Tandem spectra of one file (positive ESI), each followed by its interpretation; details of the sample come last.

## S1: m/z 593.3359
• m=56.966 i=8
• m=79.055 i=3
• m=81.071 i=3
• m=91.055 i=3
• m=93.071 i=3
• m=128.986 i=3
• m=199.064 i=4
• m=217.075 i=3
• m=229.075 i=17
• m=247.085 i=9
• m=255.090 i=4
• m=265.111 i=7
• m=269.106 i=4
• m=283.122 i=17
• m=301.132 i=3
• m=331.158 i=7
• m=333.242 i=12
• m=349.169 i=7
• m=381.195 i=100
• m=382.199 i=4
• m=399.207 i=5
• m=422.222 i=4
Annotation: No confident match or formula. CE 27.5.

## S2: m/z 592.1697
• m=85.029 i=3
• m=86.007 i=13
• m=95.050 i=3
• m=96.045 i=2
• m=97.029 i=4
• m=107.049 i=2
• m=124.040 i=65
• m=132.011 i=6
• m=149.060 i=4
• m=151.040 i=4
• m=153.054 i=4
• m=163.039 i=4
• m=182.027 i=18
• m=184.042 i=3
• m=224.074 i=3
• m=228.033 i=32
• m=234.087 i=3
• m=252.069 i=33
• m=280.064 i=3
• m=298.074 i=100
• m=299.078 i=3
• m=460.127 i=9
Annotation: Ion formula probably C24H34NO14S+. Estimated probability 0.83. CE 27.5.
Peaks:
  86.007 = C3H4NS+
  124.040 = C6H6NO2+
  132.011 = C4H6NO2S+
  182.027 = C8H8NO2S+
  228.033 = C9H10NO4S+
  252.069 = C12H14NO3S+
  298.074 = C13H16NO5S+

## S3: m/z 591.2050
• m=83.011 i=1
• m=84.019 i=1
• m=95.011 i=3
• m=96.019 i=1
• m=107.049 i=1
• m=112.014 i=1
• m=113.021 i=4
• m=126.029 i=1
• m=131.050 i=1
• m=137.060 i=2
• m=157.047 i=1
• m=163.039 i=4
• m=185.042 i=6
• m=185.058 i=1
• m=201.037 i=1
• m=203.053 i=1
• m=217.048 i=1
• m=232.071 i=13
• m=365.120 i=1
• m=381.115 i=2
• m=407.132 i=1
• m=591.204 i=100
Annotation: Likely formula C27H36O13 ([M+Na]+, ion C27H36NaO13+). Estimated probability 0.94. CE 27.5.
Peaks:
  83.011 = C2H4NaO2+
  95.011 = C3H4NaO2+
  107.049 = C7H7O+
  113.021 = C3H6NaO3+
  131.050 = C9H7O+
  137.060 = C8H9O2+
  157.047 = C5H10NaO4+
  163.039 = C9H7O3+
  185.042 = C6H10NaO5+
  185.058 = C10H10NaO2+
  201.037 = C6H10NaO6+
  203.053 = C6H12NaO6+
  217.048 = C10H10NaO4+
  232.071 = C11H13NaO4+•
  365.120 = C16H22NaO8+
  407.132 = C18H24NaO9+
  591.204 = C27H36NaO13+ precursor
Candidates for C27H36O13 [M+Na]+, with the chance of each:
  Citrusin B, COc1cc(C(O)C(CO)Oc2c(OC)cc(C=CCO)cc2OC)ccc1OC1OC(CO)C(O)C(O)C1O (0.06)
  COc1cc(C(O)C(COC2OC(CO)C(O)C(O)C2O)Oc2c(OC)cc(C=CCO)cc2OC)ccc1O (0.05)
  Guaiacylglycerol beta-sinapyl ether 7-O-glucoside, COc1cc(C(OC2OC(CO)C(O)C(O)C2O)C(CO)Oc2c(OC)cc(C=CCO)cc2OC)ccc1O (0.05)
  none of these (0.84)

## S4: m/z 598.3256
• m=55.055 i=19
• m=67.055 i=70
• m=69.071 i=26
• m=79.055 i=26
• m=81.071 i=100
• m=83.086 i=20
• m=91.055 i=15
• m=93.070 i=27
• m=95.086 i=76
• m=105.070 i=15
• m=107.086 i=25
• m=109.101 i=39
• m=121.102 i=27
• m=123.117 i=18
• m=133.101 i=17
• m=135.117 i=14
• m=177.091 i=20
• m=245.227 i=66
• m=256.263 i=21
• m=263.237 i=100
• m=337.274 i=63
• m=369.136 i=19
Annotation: Composition C27H52NO11S+; not identified further. Estimated probability 0.93. CE 27.5.
Peaks:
  55.055 = C4H7+
  67.055 = C5H7+
  69.071 = C5H9+
  79.055 = C6H7+
  81.071 = C6H9+
  83.086 = C6H11+
  91.055 = C7H7+
  93.070 = C7H9+
  95.086 = C7H11+
  105.070 = C8H9+
  107.086 = C8H11+
  109.101 = C8H13+
  121.102 = C9H13+
  123.117 = C9H15+
  133.101 = C10H13+
  135.117 = C10H15+
  177.091 = C11H13O2+
  245.227 = C18H29+
  256.263 = C16H34NO+
  263.237 = C18H31O+
  337.274 = C21H37O3+

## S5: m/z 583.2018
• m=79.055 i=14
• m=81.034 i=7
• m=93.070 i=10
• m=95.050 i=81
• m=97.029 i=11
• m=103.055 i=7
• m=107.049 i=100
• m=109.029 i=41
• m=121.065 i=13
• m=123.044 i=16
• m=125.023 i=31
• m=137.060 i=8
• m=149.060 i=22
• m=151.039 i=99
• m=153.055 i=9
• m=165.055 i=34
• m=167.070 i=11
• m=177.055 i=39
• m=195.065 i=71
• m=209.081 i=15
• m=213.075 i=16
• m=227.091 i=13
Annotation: Composition C27H35O14+; not identified further. Estimated probability 0.99. CE 27.5.
Peaks:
  79.055 = C6H7+
  81.034 = C5H5O+
  93.070 = C7H9+
  95.050 = C6H7O+
  97.029 = C5H5O2+
  103.055 = C8H7+
  107.049 = C7H7O+
  109.029 = C6H5O2+
  121.065 = C8H9O+
  123.044 = C7H7O2+
  125.023 = C6H5O3+
  137.060 = C8H9O2+
  149.060 = C9H9O2+
  151.039 = C8H7O3+
  153.055 = C8H9O3+
  165.055 = C9H9O3+
  167.070 = C9H11O3+
  177.055 = C10H9O3+
  195.065 = C10H11O4+
  209.081 = C11H13O4+
  213.075 = C10H13O5+
  227.091 = C11H15O5+

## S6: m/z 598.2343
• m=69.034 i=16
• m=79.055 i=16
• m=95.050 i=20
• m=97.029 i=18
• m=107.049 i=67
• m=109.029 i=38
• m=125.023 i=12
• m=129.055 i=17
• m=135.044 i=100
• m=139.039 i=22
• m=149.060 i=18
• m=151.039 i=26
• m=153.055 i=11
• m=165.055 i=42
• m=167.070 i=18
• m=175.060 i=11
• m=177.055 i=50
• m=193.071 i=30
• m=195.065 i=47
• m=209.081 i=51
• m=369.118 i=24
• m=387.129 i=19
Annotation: Ion formula probably C24H40NO16+. Estimated probability 0.84. CE 27.5.
Peaks:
  69.034 = C4H5O+
  79.055 = C6H7+
  95.050 = C6H7O+
  97.029 = C5H5O2+
  107.049 = C7H7O+
  109.029 = C6H5O2+
  125.023 = C6H5O3+
  129.055 = C6H9O3+
  135.044 = C8H7O2+
  139.039 = C7H7O3+
  149.060 = C9H9O2+
  151.039 = C8H7O3+
  153.055 = C8H9O3+
  165.055 = C9H9O3+
  167.070 = C9H11O3+
  175.060 = C7H11O5+
  177.055 = C10H9O3+
  193.071 = C7H13O6+
  195.065 = C10H11O4+
  209.081 = C11H13O4+
  387.129 = C17H23O10+

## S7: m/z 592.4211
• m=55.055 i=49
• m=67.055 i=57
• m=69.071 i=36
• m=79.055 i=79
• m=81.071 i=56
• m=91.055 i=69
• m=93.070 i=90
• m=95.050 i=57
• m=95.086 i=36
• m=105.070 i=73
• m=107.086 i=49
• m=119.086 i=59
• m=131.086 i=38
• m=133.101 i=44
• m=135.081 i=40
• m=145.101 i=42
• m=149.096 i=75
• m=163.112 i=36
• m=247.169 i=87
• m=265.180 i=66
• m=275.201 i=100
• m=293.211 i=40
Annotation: Likely formula C34H54O7 ([M+NH4]+, ion C34H58NO7+). Estimated probability 0.93. CE 27.5.
Peaks:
  55.055 = C4H7+
  67.055 = C5H7+
  69.071 = C5H9+
  79.055 = C6H7+
  81.071 = C6H9+
  91.055 = C7H7+
  93.070 = C7H9+
  95.050 = C6H7O+
  95.086 = C7H11+
  105.070 = C8H9+
  107.086 = C8H11+
  119.086 = C9H11+
  131.086 = C10H11+
  133.101 = C10H13+
  135.081 = C9H11O+
  145.101 = C11H13+
  149.096 = C10H13O+
  163.112 = C11H15O+
  247.169 = C16H23O2+
  265.180 = C16H25O3+
  275.201 = C18H27O2+
  293.211 = C18H29O3+

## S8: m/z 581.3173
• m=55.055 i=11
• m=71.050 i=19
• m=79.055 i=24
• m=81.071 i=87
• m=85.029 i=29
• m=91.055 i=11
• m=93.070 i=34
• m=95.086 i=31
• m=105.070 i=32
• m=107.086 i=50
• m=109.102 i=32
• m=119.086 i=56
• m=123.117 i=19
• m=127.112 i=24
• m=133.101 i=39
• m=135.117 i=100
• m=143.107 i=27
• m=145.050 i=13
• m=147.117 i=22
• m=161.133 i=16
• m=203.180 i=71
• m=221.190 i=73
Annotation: Composition C27H49O13+; not identified further. Estimated probability 0.99. CE 27.5.
Peaks:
  55.055 = C4H7+
  71.050 = C4H7O+
  79.055 = C6H7+
  81.071 = C6H9+
  85.029 = C4H5O2+
  91.055 = C7H7+
  93.070 = C7H9+
  95.086 = C7H11+
  105.070 = C8H9+
  107.086 = C8H11+
  109.102 = C8H13+
  119.086 = C9H11+
  123.117 = C9H15+
  127.112 = C8H15O+
  133.101 = C10H13+
  135.117 = C10H15+
  143.107 = C8H15O2+
  145.050 = C6H9O4+
  147.117 = C11H15+
  161.133 = C12H17+
  203.180 = C15H23+
  221.190 = C15H25O+

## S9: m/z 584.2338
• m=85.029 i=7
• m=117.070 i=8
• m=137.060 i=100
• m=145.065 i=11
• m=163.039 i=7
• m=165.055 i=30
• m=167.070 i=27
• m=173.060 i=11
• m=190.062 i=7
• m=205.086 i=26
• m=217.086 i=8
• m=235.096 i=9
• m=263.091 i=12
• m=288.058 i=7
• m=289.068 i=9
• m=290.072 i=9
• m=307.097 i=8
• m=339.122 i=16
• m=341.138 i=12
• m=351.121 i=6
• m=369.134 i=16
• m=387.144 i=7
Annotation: Likely formula C27H34O13 ([M+NH4]+, ion C27H38NO13+). Estimated probability 0.97. CE 27.5.
Peaks:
  85.029 = C4H5O2+
  117.070 = C9H9+
  137.060 = C8H9O2+
  145.065 = C10H9O+
  163.039 = C9H7O3+
  165.055 = C9H9O3+
  167.070 = C9H11O3+
  173.060 = C11H9O2+
  205.086 = C12H13O3+
  217.086 = C13H13O3+
  263.091 = C14H15O5+
  290.072 = C7H16NO11+
  307.097 = C19H15O4+
  341.138 = C20H21O5+
  387.144 = C21H23O7+
Candidates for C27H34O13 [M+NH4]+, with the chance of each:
  Fraxiresinol 1-O-glucoside, COc1cc(C2OCC3(OC4OC(CO)C(O)C(O)C4O)C(c4cc(OC)c(O)c(OC)c4)OCC23)ccc1O (0.12)
  none of these (0.88)

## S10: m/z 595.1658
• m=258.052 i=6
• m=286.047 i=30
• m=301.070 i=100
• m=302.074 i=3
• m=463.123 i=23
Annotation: Composition C27H31O15+; not identified further. Estimated probability 1.00. CE 27.5.
Peaks:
  286.047 = C15H10O6+•
  301.070 = C16H13O6+
  463.123 = C22H23O11+

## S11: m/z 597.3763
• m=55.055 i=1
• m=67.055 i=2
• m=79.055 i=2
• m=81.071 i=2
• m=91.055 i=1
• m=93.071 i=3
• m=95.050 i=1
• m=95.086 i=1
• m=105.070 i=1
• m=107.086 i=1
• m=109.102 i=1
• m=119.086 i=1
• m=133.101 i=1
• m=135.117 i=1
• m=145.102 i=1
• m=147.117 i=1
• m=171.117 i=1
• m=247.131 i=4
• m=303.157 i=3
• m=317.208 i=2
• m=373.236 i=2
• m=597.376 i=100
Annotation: Likely formula C34H54O7 ([M+Na]+, ion C34H54NaO7+). Estimated probability 0.94. CE 27.5.
Peaks:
  55.055 = C4H7+
  67.055 = C5H7+
  79.055 = C6H7+
  81.071 = C6H9+
  91.055 = C7H7+
  93.071 = C7H9+
  95.050 = C6H7O+
  95.086 = C7H11+
  105.070 = C8H9+
  107.086 = C8H11+
  109.102 = C8H13+
  119.086 = C9H11+
  133.101 = C10H13+
  135.117 = C10H15+
  145.102 = C11H13+
  147.117 = C11H15+
  171.117 = C13H15+
  247.131 = C13H20NaO3+
  303.157 = C16H24NaO4+
  373.236 = C21H34NaO4+
  597.376 = C34H54NaO7+ precursor

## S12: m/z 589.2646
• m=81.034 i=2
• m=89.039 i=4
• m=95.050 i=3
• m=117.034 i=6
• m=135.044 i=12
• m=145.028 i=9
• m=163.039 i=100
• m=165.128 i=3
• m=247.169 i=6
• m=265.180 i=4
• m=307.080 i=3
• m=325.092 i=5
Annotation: Composition C31H41O11+; not identified further. Estimated probability 0.94. CE 27.5.
Peaks:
  89.039 = C7H5+
  117.034 = C8H5O+
  135.044 = C8H7O2+
  145.028 = C9H5O2+
  163.039 = C9H7O3+
  247.169 = C16H23O2+
  325.092 = C15H17O8+

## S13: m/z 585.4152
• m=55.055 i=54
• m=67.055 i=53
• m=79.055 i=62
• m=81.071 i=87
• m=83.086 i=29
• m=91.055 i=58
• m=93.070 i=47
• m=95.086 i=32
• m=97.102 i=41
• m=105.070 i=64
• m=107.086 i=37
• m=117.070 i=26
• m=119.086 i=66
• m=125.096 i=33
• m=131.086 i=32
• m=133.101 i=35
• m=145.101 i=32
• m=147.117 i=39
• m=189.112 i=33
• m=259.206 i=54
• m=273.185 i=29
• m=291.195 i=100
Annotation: Composition C36H57O6+; not identified further. Estimated probability 0.94. CE 27.5.
Peaks:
  55.055 = C4H7+
  67.055 = C5H7+
  79.055 = C6H7+
  81.071 = C6H9+
  83.086 = C6H11+
  91.055 = C7H7+
  93.070 = C7H9+
  95.086 = C7H11+
  97.102 = C7H13+
  105.070 = C8H9+
  107.086 = C8H11+
  117.070 = C9H9+
  119.086 = C9H11+
  125.096 = C8H13O+
  131.086 = C10H11+
  133.101 = C10H13+
  145.101 = C11H13+
  147.117 = C11H15+
  189.112 = C9H17O4+
  259.206 = C18H27O+
  273.185 = C18H25O2+
  291.195 = C18H27O3+

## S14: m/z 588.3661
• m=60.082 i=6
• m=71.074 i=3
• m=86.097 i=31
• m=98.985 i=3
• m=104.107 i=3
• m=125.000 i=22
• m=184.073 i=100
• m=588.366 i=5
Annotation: Lipid PC 22:3 (C30H54NO8P, [M+H]+); chains and positions are not fixed. Estimated probability 0.93. CE 27.5.
Peaks:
  60.082 = C3H10N+
  86.097 = C5H12N+
  125.000 = C2H6O4P+
  184.073 = C5H15NO4P+
  588.366 = C30H55NO8P+ precursor

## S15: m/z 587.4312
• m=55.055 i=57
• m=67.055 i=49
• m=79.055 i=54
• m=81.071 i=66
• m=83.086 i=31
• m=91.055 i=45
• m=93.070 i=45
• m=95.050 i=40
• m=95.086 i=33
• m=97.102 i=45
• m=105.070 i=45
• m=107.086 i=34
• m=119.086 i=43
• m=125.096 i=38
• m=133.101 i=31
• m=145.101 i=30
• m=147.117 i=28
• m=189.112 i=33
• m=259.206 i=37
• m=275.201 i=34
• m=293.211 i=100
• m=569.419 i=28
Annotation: Composition C36H59O6+; not identified further. Estimated probability 0.93. CE 27.5.
Peaks:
  55.055 = C4H7+
  67.055 = C5H7+
  79.055 = C6H7+
  81.071 = C6H9+
  83.086 = C6H11+
  91.055 = C7H7+
  93.070 = C7H9+
  95.050 = C6H7O+
  95.086 = C7H11+
  97.102 = C7H13+
  105.070 = C8H9+
  107.086 = C8H11+
  119.086 = C9H11+
  125.096 = C8H13O+
  133.101 = C10H13+
  145.101 = C11H13+
  147.117 = C11H15+
  189.112 = C9H17O4+
  259.206 = C18H27O+
  275.201 = C18H27O2+
  293.211 = C18H29O3+

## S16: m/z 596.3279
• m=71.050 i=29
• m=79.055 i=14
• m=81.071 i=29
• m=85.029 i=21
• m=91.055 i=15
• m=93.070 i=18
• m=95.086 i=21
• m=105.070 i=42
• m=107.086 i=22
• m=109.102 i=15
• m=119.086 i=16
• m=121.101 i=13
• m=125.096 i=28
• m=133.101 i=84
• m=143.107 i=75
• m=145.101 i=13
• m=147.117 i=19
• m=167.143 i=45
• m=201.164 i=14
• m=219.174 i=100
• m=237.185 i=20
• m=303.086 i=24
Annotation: Likely formula C27H46O13 ([M+NH4]+, ion C27H50NO13+). Estimated probability 0.98. CE 27.5.
Peaks:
  71.050 = C4H7O+
  79.055 = C6H7+
  81.071 = C6H9+
  85.029 = C4H5O2+
  91.055 = C7H7+
  93.070 = C7H9+
  95.086 = C7H11+
  105.070 = C8H9+
  107.086 = C8H11+
  109.102 = C8H13+
  119.086 = C9H11+
  121.101 = C9H13+
  125.096 = C8H13O+
  133.101 = C10H13+
  143.107 = C8H15O2+
  145.101 = C11H13+
  147.117 = C11H15+
  167.143 = C11H19O+
  201.164 = C15H21+
  219.174 = C15H23O+
  237.185 = C15H25O2+
  303.086 = C16H15O6+

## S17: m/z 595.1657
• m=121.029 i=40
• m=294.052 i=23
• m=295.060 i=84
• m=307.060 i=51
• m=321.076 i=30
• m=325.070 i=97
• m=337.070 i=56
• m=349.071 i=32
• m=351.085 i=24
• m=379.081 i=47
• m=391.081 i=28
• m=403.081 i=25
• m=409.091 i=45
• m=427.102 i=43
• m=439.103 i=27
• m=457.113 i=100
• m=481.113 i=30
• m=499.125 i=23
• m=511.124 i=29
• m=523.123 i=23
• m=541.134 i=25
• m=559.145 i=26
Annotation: [M+H]+, C27H30O15, O=c1cc(-c2ccc(O)cc2)oc2c(C3OC(CO)C(O)C(O)C3O)c(O)c(C3OC(CO)C(O)C(O)C3O)c(O)c12, Vicenin 2 [level 2] The spectrum does not separate it from 5,7-dihydroxy-3-(4-hydroxyphenyl)-6,8-bis[3,4,5-trihydroxy-6-(hydroxymethyl)oxan-2-yl]chromen-4-one (O=c1c(-c2ccc(O)cc2)coc2c(C3OC(CO)C(O)C(O)C3O)c(O)c(C3OC(CO)C(O)C(O)C3O)c(O)c12). CE 27.5.
Peaks:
  121.029 = C7H5O2+
  294.052 = C17H10O5+•
  295.060 = C17H11O5+
  307.060 = C18H11O5+
  321.076 = C19H13O5+
  325.070 = C18H13O6+
  457.113 = C23H21O10+
  481.113 = C25H21O10+
  499.125 = C25H23O11+ (C2H8O4 lost)
  511.124 = C26H23O11+ (CH8O4 lost)
  523.123 = C27H23O11+ (H8O4 lost)
  541.134 = C27H25O12+ (3 H2O lost)
  559.145 = C27H27O13+ (2 H2O lost)

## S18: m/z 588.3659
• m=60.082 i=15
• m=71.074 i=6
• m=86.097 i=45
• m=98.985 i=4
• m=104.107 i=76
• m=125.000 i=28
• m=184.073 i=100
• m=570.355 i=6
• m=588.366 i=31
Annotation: Lipid PC 22:3 (C30H54NO8P, [M+H]+); chains and positions are not fixed. Estimated probability 0.95. CE 27.5.
Peaks:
  60.082 = C3H10N+
  86.097 = C5H12N+
  98.985 = H4O4P+
  104.107 = C5H14NO+
  125.000 = C2H6O4P+
  184.073 = C5H15NO4P+
  570.355 = C30H53NO7P+ (H2O lost)
  588.366 = C30H55NO8P+ precursor

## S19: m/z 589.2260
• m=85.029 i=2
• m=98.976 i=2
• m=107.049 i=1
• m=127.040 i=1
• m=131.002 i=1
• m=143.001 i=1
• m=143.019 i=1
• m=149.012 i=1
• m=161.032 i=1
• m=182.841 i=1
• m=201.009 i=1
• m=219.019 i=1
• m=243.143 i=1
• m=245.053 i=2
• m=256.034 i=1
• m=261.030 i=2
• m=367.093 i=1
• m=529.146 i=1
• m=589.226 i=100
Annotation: No confident match or formula. CE 27.5.

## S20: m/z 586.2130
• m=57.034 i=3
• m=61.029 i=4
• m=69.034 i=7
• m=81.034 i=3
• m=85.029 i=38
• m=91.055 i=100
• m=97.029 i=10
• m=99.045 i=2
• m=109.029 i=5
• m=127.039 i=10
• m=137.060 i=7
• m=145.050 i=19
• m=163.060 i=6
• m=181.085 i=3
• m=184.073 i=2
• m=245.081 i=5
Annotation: Likely formula C26H32O14 ([M+NH4]+, ion C26H36NO14+). Estimated probability 0.98. CE 27.5.
Peaks:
  69.034 = C4H5O+
  85.029 = C4H5O2+
  91.055 = C7H7+
  97.029 = C5H5O2+
  109.029 = C6H5O2+
  127.039 = C6H7O3+
  137.060 = C8H9O2+
  145.050 = C6H9O4+
  163.060 = C6H11O5+
  245.081 = C14H13O4+

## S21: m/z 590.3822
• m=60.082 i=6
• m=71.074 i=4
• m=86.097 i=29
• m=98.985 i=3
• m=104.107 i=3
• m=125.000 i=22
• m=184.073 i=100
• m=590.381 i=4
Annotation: Lipid PC 22:2 (C30H56NO8P, [M+H]+); chains and positions are not fixed. Estimated probability 0.96. CE 27.5.
Peaks:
  60.082 = C3H10N+
  86.097 = C5H12N+
  125.000 = C2H6O4P+
  184.073 = C5H15NO4P+
  590.381 = C30H57NO8P+ precursor

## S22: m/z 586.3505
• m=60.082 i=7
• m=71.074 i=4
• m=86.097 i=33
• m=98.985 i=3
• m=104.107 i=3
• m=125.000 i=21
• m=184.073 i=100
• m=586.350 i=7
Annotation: Lipid PC 22:4 (C30H52NO8P, [M+H]+); chains and positions are not fixed. Estimated probability 0.93. CE 27.5.
Peaks:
  60.082 = C3H10N+
  86.097 = C5H12N+
  125.000 = C2H6O4P+
  184.073 = C5H15NO4P+
  586.350 = C30H53NO8P+ precursor

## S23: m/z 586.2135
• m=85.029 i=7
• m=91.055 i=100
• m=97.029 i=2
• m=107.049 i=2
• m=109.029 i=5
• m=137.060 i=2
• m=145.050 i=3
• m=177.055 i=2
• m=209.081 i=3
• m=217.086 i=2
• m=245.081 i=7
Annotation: Likely formula C26H32O14 ([M+NH4]+, ion C26H36NO14+). Estimated probability 0.97. CE 27.5.
Peaks:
  85.029 = C4H5O2+
  91.055 = C7H7+
  109.029 = C6H5O2+
  245.081 = C14H13O4+

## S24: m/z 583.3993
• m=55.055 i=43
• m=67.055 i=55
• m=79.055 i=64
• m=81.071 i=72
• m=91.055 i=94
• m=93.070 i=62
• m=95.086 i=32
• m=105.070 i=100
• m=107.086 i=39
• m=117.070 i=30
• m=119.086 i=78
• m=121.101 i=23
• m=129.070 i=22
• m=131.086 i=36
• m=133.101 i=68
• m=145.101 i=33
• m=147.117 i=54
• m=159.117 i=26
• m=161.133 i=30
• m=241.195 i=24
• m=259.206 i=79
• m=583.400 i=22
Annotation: Precursor ion composition C36H55O6+; no structure assigned. CE 27.5.
Peaks:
  55.055 = C4H7+
  67.055 = C5H7+
  79.055 = C6H7+
  81.071 = C6H9+
  91.055 = C7H7+
  93.070 = C7H9+
  95.086 = C7H11+
  105.070 = C8H9+
  107.086 = C8H11+
  117.070 = C9H9+
  119.086 = C9H11+
  121.101 = C9H13+
  129.070 = C10H9+
  131.086 = C10H11+
  133.101 = C10H13+
  145.101 = C11H13+
  147.117 = C11H15+
  159.117 = C12H15+
  161.133 = C12H17+
  241.195 = C18H25+
  259.206 = C18H27O+
  583.400 = C36H55O6+ precursor

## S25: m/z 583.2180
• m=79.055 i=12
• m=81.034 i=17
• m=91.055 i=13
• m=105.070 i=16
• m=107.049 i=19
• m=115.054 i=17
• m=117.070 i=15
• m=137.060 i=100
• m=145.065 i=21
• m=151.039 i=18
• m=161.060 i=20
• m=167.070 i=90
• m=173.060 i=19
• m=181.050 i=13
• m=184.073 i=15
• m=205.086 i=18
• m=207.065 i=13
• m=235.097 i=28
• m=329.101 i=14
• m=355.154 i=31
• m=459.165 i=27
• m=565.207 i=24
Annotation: Composition C31H35O11+; not identified further. Estimated probability 1.00. CE 27.5.
Peaks:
  79.055 = C6H7+
  81.034 = C5H5O+
  91.055 = C7H7+
  105.070 = C8H9+
  107.049 = C7H7O+
  115.054 = C9H7+
  117.070 = C9H9+
  137.060 = C8H9O2+
  145.065 = C10H9O+
  151.039 = C8H7O3+
  161.060 = C10H9O2+
  167.070 = C9H11O3+
  173.060 = C11H9O2+
  181.050 = C9H9O4+
  184.073 = C9H12O4+•
  205.086 = C12H13O3+
  207.065 = C11H11O4+
  235.097 = C13H15O4+
  355.154 = C21H23O5+
  459.165 = C24H27O9+
  565.207 = C31H33O10+ (H2O lost)
